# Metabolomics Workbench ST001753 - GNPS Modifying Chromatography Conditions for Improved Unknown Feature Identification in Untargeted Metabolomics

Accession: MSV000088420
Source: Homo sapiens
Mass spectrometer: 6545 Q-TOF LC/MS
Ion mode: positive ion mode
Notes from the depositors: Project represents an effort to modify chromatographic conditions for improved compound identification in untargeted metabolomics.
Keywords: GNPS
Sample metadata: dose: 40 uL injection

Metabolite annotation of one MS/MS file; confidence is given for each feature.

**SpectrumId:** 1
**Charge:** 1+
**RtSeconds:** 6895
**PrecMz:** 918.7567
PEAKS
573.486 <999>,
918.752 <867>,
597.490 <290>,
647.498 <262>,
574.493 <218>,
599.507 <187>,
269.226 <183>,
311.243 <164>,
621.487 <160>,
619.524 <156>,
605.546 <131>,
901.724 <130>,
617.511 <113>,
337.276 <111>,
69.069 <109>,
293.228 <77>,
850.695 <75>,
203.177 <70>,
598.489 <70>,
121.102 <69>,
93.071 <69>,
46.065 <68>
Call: Ion formula C59H100NO6+; adduct and structure open. Likely class: Glycerolipids. (p = 1.00).
Assigned peaks: m/z 918.752 C59H100NO6+ precursor | m/z 901.724 C59H97O6+ (NH3 lost) | m/z 621.487 C41H65O4+ | m/z 617.511 C39H69O5+ | m/z 599.507 C42H65NO+• | m/z 597.490 C42H63NO+• | m/z 574.493 C37H66O4+• | m/z 573.486 C37H65O4+ | m/z 337.276 C24H35N+• | m/z 269.226 C20H29+ | m/z 121.102 C9H13+ | m/z 69.069 C5H9+

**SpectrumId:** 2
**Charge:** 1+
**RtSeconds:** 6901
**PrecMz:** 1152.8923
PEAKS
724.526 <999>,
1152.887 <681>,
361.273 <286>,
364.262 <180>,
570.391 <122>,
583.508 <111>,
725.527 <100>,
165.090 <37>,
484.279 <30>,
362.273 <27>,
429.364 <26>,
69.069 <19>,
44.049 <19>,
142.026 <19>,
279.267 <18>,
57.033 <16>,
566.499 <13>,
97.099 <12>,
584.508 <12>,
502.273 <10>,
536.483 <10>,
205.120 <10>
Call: Not annotated.

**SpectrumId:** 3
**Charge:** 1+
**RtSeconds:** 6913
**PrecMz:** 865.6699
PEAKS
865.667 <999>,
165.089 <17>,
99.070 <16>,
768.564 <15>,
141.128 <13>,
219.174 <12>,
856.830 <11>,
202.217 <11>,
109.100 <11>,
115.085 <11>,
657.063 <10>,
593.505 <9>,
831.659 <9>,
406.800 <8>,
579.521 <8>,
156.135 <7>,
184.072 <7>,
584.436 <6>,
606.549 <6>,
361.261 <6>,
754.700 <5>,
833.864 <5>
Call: No confident match or formula.

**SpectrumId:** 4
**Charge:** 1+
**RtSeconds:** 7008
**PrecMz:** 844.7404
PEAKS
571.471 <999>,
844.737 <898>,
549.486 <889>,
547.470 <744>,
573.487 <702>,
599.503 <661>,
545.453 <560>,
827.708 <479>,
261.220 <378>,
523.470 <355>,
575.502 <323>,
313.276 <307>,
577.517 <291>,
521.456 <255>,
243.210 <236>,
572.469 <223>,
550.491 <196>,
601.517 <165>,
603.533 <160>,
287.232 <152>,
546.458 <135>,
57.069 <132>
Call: Precursor ion composition C53H98NO6+; no structure assigned.
Assigned peaks: m/z 844.737 C53H98NO6+ precursor | m/z 827.708 C53H95O6+ (NH3 lost) | m/z 603.533 C39H71O4+ | m/z 601.517 C39H69O4+ | m/z 599.503 C39H67O4+ | m/z 577.517 C37H69O4+ | m/z 575.502 C37H67O4+ | m/z 573.487 C37H65O4+ | m/z 571.471 C37H63O4+ | m/z 549.486 C35H65O4+ | m/z 547.470 C35H63O4+ | m/z 523.470 C33H63O4+ | m/z 521.456 C33H61O4+ | m/z 313.276 C22H35N+• | m/z 243.210 C18H27+ | m/z 57.069 C4H9+

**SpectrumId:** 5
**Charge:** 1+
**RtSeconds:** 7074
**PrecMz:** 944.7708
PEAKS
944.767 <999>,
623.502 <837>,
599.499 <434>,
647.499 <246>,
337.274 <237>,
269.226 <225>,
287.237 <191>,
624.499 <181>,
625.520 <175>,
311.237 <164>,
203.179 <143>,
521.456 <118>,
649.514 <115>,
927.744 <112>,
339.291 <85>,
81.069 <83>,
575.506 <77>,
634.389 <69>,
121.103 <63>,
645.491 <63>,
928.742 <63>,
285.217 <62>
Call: Ion formula C61H102NO6+; adduct and structure open. Likely class: Glycerolipids. (p = 1.00).
Assigned peaks: m/z 944.767 C61H102NO6+ precursor | m/z 928.742 C60H98NO6+ (CH4 lost) | m/z 927.744 C61H99O6+ (NH3 lost) | m/z 624.499 C40H66NO4+ | m/z 623.502 C41H67O4+ | m/z 521.456 C33H61O4+ | m/z 339.291 C24H37N+• | m/z 337.274 C21H37O3+ | m/z 311.237 C22H31O+ | m/z 287.237 C20H31O+ | m/z 269.226 C20H29+ | m/z 203.179 C15H23+

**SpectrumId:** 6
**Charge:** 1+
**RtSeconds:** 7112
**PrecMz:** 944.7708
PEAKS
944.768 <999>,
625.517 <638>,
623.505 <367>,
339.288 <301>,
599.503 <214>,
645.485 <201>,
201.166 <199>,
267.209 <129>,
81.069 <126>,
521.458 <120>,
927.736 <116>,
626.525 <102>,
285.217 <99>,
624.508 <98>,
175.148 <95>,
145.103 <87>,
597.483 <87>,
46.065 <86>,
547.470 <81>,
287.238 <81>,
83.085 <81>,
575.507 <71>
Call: Ion formula C61H102NO6+; adduct and structure open. Likely class: Glycerolipids. (p = 0.99).
Assigned peaks: m/z 944.768 C61H102NO6+ precursor | m/z 645.485 C43H65O4+ | m/z 626.525 C41H70O4+• | m/z 625.517 C41H69O4+ | m/z 599.503 C39H67O4+ | m/z 575.507 C40H65NO+• | m/z 547.470 C35H63O4+ | m/z 521.458 C36H59NO+• | m/z 339.288 C21H39O3+ | m/z 175.148 C13H19+ | m/z 83.085 C6H11+

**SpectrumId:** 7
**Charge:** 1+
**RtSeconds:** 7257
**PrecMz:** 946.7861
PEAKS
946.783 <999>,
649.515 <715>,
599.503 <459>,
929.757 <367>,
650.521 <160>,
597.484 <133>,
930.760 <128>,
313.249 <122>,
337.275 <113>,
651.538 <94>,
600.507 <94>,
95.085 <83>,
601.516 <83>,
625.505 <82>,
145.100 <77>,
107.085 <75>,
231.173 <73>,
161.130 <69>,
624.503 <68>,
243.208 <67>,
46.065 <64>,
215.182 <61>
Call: [M+NH4]+ of TG 58:9, C61H100O6 (rule-based lipid annotation).
Assigned peaks: m/z 946.783 C61H104NO6+ precursor | m/z 929.757 C61H101O6+ (NH3 lost) | m/z 649.515 C43H69O4+ | m/z 625.505 C40H67NO4+• | m/z 601.516 C39H69O4+ | m/z 599.503 C39H67O4+ | m/z 337.275 C21H37O3+ | m/z 107.085 C8H11+ | m/z 95.085 C7H11+ | m/z 46.065 C2H8N+

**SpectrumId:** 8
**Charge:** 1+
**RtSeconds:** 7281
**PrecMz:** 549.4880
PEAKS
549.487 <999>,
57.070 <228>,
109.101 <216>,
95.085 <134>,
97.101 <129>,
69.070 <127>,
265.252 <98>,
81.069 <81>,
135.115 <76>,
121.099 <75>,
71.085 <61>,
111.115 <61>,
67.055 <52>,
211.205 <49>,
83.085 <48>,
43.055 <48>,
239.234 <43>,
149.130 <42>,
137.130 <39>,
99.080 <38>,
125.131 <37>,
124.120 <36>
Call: Ion formula C35H65O4+; adduct and structure open. Likely class: Glycerolipids. (p = 0.99).
Assigned peaks: m/z 549.487 C35H65O4+ precursor | m/z 265.252 C18H33O+ | m/z 211.205 C14H27O+ | m/z 109.101 C8H13+ | m/z 99.080 C6H11O+ | m/z 97.101 C7H13+ | m/z 95.085 C7H11+ | m/z 83.085 C6H11+ | m/z 81.069 C6H9+ | m/z 71.085 C5H11+ | m/z 69.070 C5H9+ | m/z 67.055 C5H7+ | m/z 57.070 C4H9+ | m/z 43.055 C3H7+

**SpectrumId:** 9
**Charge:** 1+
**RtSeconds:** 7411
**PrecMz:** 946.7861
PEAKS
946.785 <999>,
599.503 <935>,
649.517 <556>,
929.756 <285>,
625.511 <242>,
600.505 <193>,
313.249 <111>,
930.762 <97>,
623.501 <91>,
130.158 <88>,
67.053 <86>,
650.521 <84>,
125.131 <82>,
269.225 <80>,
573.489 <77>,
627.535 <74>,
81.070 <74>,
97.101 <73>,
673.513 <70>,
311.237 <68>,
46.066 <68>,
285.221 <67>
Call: Level 3: TG 58:9 | C61H100O6 | [M+NH4]+.
Assigned peaks: m/z 946.785 C61H104NO6+ precursor | m/z 929.756 C61H101O6+ (NH3 lost) | m/z 649.517 C43H69O4+ | m/z 627.535 C41H71O4+ | m/z 623.501 C41H67O4+ | m/z 599.503 C39H67O4+ | m/z 573.489 C37H65O4+ | m/z 311.237 C22H31O+ | m/z 285.221 C20H29O+ | m/z 130.158 C8H20N+ | m/z 97.101 C7H13+ | m/z 81.070 C6H9+ | m/z 46.066 C2H8N+

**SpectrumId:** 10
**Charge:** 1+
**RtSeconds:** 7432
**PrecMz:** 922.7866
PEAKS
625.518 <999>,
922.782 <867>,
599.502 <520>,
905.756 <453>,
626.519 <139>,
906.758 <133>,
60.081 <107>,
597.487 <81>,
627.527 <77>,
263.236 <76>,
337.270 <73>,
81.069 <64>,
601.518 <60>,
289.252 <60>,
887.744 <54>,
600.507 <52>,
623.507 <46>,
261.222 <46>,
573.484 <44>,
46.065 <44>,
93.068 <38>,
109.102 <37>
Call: Ion formula C59H104NO6+; adduct and structure open. Likely class: Glycerolipids. (p = 0.99).
Assigned peaks: m/z 922.782 C59H104NO6+ precursor | m/z 905.756 C59H101O6+ (NH3 lost) | m/z 887.744 C59H99O5+ (H2O + NH3 lost) | m/z 625.518 C41H69O4+ | m/z 601.518 C39H69O4+ | m/z 599.502 C39H67O4+ | m/z 597.487 C39H65O4+ | m/z 289.252 C20H33O+ | m/z 263.236 C18H31O+ | m/z 261.222 C18H29O+ | m/z 81.069 C6H9+

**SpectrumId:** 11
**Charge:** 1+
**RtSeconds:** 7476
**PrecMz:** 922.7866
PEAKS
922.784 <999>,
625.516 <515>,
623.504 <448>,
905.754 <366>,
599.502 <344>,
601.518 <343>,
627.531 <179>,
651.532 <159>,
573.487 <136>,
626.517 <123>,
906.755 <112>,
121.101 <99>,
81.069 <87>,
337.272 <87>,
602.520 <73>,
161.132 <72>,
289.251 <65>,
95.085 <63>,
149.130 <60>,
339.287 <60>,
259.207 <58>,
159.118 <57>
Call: Ion formula C59H104NO6+; adduct and structure open. Likely class: Glycerolipids. (p = 1.00).
Assigned peaks: m/z 922.784 C59H104NO6+ precursor | m/z 651.532 C43H71O4+ | m/z 625.516 C41H69O4+ | m/z 623.504 C41H67O4+ | m/z 601.518 C39H69O4+ | m/z 599.502 C39H67O4+ | m/z 573.487 C37H65O4+ | m/z 337.272 C21H37O3+ | m/z 161.132 C12H17+ | m/z 159.118 C12H15+ | m/z 121.101 C9H13+ | m/z 95.085 C7H11+ | m/z 81.069 C6H9+

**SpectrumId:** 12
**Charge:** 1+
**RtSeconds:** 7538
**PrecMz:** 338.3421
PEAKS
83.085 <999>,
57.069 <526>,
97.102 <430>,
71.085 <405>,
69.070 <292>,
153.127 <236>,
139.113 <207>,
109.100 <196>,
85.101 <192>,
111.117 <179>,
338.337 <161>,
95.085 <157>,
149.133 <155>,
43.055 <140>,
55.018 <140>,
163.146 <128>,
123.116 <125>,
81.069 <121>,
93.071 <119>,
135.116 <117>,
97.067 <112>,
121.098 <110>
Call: Ion formula C22H44NO+; adduct and structure open. (p = 1.00).
Assigned peaks: m/z 338.337 C22H44NO+ precursor | m/z 153.127 C10H17O+ | m/z 149.133 C11H17+ | m/z 135.116 C10H15+ | m/z 123.116 C9H15+ | m/z 111.117 C8H15+ | m/z 97.102 C7H13+ | m/z 95.085 C7H11+ | m/z 85.101 C6H13+ | m/z 83.085 C6H11+ | m/z 81.069 C6H9+ | m/z 71.085 C5H11+ | m/z 69.070 C5H9+ | m/z 57.069 C4H9+ | m/z 55.018 C3H3O+ | m/z 43.055 C3H7+

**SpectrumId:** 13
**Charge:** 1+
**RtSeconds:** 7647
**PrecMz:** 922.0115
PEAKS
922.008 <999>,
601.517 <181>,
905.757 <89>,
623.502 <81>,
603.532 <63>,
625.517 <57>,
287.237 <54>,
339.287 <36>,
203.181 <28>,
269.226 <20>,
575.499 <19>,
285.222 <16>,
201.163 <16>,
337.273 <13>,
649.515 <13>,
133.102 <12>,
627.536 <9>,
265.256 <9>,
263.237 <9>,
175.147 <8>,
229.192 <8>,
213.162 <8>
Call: Not annotated.

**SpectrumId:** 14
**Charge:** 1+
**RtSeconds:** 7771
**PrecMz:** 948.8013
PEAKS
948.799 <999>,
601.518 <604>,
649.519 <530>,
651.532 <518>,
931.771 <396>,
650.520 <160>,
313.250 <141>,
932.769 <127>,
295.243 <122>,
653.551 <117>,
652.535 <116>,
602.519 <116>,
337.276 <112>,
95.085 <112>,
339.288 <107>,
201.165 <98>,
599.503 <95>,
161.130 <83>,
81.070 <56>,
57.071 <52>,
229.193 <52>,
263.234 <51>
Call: Ion formula C61H106NO6+; adduct and structure open. Likely class: Glycerolipids. (p = 0.99).
Assigned peaks: m/z 948.799 C61H106NO6+ precursor | m/z 932.769 C60H102NO6+ (CH4 lost) | m/z 931.771 C61H103O6+ (NH3 lost) | m/z 653.551 C43H73O4+ | m/z 651.532 C43H71O4+ | m/z 649.519 C43H69O4+ | m/z 601.518 C39H69O4+ | m/z 599.503 C39H67O4+ | m/z 339.288 C21H39O3+ | m/z 337.276 C24H35N+• | m/z 95.085 C7H11+ | m/z 81.070 C6H9+ | m/z 57.071 C4H9+

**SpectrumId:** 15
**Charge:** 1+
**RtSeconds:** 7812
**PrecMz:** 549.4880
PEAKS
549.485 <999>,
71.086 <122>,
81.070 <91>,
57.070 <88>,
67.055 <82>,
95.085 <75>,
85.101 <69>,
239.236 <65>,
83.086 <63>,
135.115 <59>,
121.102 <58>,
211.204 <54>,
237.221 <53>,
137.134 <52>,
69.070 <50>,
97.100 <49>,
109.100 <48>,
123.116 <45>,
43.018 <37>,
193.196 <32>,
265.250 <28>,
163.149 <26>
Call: Ion formula C35H65O4+; adduct and structure open. Likely class: Glycerolipids. (p = 1.00).
Assigned peaks: m/z 549.485 C35H65O4+ precursor | m/z 239.236 C16H31O+ | m/z 237.221 C16H29O+ | m/z 193.196 C14H25+ | m/z 163.149 C12H19+ | m/z 123.116 C9H15+ | m/z 97.100 C7H13+ | m/z 95.085 C7H11+ | m/z 85.101 C6H13+ | m/z 83.086 C6H11+ | m/z 81.070 C6H9+ | m/z 71.086 C5H11+ | m/z 69.070 C5H9+ | m/z 67.055 C5H7+ | m/z 57.070 C4H9+ | m/z 43.018 C2H3O+

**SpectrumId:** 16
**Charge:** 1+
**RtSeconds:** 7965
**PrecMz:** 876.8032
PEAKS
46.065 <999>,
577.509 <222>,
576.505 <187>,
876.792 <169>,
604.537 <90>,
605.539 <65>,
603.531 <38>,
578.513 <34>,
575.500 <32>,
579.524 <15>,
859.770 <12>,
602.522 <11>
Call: Ion formula C55H106NO6+; adduct and structure open. (p = 0.99)

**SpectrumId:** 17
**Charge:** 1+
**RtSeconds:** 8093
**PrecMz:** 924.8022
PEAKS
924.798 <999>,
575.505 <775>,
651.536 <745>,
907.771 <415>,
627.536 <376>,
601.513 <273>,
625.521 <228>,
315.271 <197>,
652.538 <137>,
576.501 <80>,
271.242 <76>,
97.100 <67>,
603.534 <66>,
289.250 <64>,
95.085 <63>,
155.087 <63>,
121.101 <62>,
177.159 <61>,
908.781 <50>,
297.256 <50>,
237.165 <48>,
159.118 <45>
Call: Ion formula C59H106NO6+; adduct and structure open. (p = 0.99).
Assigned peaks: m/z 924.798 C59H106NO6+ precursor | m/z 907.771 C59H103O6+ (NH3 lost) | m/z 651.536 C43H71O4+ | m/z 627.536 C41H71O4+ | m/z 625.521 C41H69O4+ | m/z 603.534 C39H71O4+ | m/z 297.256 C22H33+ | m/z 271.242 C20H31+ | m/z 121.101 C9H13+ | m/z 97.100 C7H13+ | m/z 95.085 C7H11+

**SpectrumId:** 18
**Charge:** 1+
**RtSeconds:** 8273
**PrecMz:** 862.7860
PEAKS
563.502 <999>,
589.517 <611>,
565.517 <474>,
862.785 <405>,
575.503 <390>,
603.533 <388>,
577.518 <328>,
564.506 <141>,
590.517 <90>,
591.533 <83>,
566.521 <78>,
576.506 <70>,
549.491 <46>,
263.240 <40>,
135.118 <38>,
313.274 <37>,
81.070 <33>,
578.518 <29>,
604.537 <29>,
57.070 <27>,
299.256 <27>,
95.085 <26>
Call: Level 3: TG 51:2 | C54H100O6 | [M+NH4]+.
Assigned peaks: m/z 862.785 C54H104NO6+ precursor | m/z 603.533 C39H71O4+ | m/z 591.533 C38H71O4+ | m/z 589.517 C38H69O4+ | m/z 577.518 C37H69O4+ | m/z 575.503 C37H67O4+ | m/z 565.517 C36H69O4+ | m/z 563.502 C36H67O4+

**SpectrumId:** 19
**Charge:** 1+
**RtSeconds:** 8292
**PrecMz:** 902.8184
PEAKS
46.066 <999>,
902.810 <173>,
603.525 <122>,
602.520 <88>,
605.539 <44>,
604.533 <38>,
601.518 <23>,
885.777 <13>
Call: Ion formula C57H108NO6+; adduct and structure open. Likely class: Glycerolipids. (p = 0.96)

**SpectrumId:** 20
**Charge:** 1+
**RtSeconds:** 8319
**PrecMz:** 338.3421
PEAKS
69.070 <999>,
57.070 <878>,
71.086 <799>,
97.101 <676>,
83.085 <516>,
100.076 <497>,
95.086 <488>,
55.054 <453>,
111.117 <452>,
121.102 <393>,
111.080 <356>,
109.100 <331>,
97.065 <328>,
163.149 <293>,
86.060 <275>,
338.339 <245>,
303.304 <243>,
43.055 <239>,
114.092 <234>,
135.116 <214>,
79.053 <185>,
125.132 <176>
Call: Lipid FA 22:1 amide (C22H43NO, [M+H]+); chains and positions are not fixed. (p = 0.90).
Assigned peaks: m/z 338.339 C22H44NO+ precursor | m/z 303.304 C22H39+ (H2O + NH3 lost) | m/z 163.149 C12H19+ | m/z 135.116 C10H15+ | m/z 125.132 C9H17+ | m/z 114.092 C6H12NO+ | m/z 111.117 C8H15+ | m/z 111.080 C7H11O+ | m/z 100.076 C5H10NO+ | m/z 97.101 C7H13+ | m/z 97.065 C6H9O+ | m/z 95.086 C7H11+ | m/z 86.060 C4H8NO+ | m/z 83.085 C6H11+ | m/z 79.053 C6H7+ | m/z 71.086 C5H11+ | m/z 69.070 C5H9+ | m/z 57.070 C4H9+ | m/z 55.054 C4H7+

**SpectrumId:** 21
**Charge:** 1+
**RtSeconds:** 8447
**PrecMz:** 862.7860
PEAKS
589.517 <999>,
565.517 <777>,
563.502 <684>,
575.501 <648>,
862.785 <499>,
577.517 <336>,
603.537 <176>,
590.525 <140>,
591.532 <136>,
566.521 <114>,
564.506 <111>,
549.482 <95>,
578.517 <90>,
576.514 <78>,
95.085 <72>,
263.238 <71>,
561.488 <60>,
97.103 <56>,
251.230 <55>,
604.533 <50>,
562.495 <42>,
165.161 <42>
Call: Lipid: TG 51:2 (C54H100O6, [M+NH4]+).
Assigned peaks: m/z 862.785 C54H104NO6+ precursor | m/z 591.532 C38H71O4+ | m/z 590.525 C38H70O4+• | m/z 589.517 C38H69O4+ | m/z 577.517 C37H69O4+ | m/z 575.501 C37H67O4+ | m/z 565.517 C36H69O4+ | m/z 563.502 C36H67O4+ | m/z 561.488 C36H65O4+ | m/z 95.085 C7H11+

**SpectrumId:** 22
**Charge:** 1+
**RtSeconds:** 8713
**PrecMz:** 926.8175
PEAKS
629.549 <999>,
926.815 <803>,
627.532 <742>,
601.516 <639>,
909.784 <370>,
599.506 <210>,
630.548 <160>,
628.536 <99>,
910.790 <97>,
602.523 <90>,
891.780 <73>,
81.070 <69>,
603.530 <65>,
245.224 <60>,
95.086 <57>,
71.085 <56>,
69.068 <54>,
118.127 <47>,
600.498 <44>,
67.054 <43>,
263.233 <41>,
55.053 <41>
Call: [M+NH4]+ of TG 56:5, C59H104O6 (rule-based lipid annotation).
Assigned peaks: m/z 926.815 C59H108NO6+ precursor | m/z 891.780 C59H103O5+ (H2O + NH3 lost) | m/z 629.549 C41H73O4+ | m/z 627.532 C41H71O4+ | m/z 601.516 C39H69O4+ | m/z 600.498 C38H66NO4+ | m/z 95.086 C7H11+ | m/z 81.070 C6H9+ | m/z 71.085 C5H11+ | m/z 67.054 C5H7+ | m/z 55.053 C4H7+

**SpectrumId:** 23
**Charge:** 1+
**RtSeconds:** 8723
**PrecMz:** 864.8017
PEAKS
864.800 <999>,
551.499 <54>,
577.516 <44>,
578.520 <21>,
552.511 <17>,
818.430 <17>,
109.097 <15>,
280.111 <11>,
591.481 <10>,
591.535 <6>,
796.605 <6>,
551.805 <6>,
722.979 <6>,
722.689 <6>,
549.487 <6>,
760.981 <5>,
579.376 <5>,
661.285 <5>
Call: triacylglycerol; TG 51:1; C54H102O6; [M+NH4]+. Only the total of carbons and double bonds is known.
Assigned peaks: m/z 864.800 C54H106NO6+ precursor | m/z 591.535 C38H71O4+ | m/z 577.516 C37H69O4+ | m/z 549.487 C35H65O4+

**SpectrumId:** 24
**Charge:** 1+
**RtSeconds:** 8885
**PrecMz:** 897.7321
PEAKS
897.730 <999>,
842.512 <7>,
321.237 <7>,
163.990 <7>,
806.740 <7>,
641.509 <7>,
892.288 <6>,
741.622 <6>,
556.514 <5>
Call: No confident match or formula.

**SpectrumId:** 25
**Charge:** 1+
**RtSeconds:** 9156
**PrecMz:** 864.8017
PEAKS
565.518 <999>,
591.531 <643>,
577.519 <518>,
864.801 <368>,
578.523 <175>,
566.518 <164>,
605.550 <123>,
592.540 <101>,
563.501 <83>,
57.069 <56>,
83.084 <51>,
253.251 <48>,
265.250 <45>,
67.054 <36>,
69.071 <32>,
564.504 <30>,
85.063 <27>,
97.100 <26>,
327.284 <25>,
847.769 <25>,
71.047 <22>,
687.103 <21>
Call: Lipid: TG 51:1 (C54H102O6, [M+NH4]+). Only the total of carbons and double bonds is known.
Assigned peaks: m/z 864.801 C54H106NO6+ precursor | m/z 605.550 C39H73O4+ | m/z 577.519 C37H69O4+ | m/z 565.518 C36H69O4+ | m/z 563.501 C36H67O4+ | m/z 83.084 C6H11+ | m/z 57.069 C4H9+
